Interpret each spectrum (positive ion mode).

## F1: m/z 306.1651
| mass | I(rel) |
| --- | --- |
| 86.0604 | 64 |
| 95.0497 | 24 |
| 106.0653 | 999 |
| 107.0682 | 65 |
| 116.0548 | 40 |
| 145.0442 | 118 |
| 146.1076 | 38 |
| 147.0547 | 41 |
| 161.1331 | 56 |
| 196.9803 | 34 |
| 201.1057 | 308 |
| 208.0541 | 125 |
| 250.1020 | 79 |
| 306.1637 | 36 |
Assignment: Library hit: buprofezin; C16H23N3OS; [M+H]+; CC(C)N1C(=O)N(c2ccccc2)CSC1=NC(C)(C)C. It comes off at 5.7 min.
Fragment ions: 86.0604: C4H8NO+ | 95.0497: C6H7O+ | 106.0653: C7H8N+ | 145.0442: C5H9N2OS+ loss of C11H15N | 201.1057: C9H17N2OS+ loss of C7H7N | 208.0541: C9H10N3OS+ loss of C7H14 | 250.1020: C12H16N3OS+ (piece *N=C1SCN(c2ccccc2)C(=O)N1C(C)C) | 306.1637: C16H24N3OS+ (precursor)

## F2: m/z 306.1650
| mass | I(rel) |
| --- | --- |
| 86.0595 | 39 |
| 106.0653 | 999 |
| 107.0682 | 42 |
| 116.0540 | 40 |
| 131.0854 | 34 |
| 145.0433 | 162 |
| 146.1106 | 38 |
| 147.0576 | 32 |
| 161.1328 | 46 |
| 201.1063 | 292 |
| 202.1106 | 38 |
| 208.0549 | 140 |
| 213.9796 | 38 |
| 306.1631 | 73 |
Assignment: Neutral formula C16H23N3OS ([M+H]+); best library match buprofezin, SMILES CC(C)N1C(=O)N(c2ccccc2)CSC1=NC(C)(C)C. It comes off at 5.7 min.
Fragment ions: 86.0595: C4H8NO+ | 106.0653: C7H8N+ | 116.0540: C5H10NS+ loss of C11H14N2O | 145.0433: C5H9N2OS+ loss of C11H15N | 201.1063: C9H17N2OS+ loss of C7H7N | 208.0549: C9H10N3OS+ loss of C7H14 | 306.1631: C16H24N3OS+ (precursor)

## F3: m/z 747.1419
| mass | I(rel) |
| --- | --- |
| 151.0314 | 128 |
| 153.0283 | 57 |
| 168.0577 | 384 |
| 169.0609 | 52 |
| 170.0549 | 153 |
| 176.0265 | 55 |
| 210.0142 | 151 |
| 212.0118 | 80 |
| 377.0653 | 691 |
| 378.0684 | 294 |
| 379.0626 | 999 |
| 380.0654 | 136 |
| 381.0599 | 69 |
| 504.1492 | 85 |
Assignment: Unknown. It comes off at 5.8 min.

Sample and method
Acquired on: maXis
Sample metadata: method: LC-MS/MS, qTOF maXis II HD; run type: standard; material: pesticide standard mix 5
Dataset: Pesticide standards on the qTOF Maxis II HD in positive and negative ionisation mode. Collected for the EU project 3D-Plant2Cells
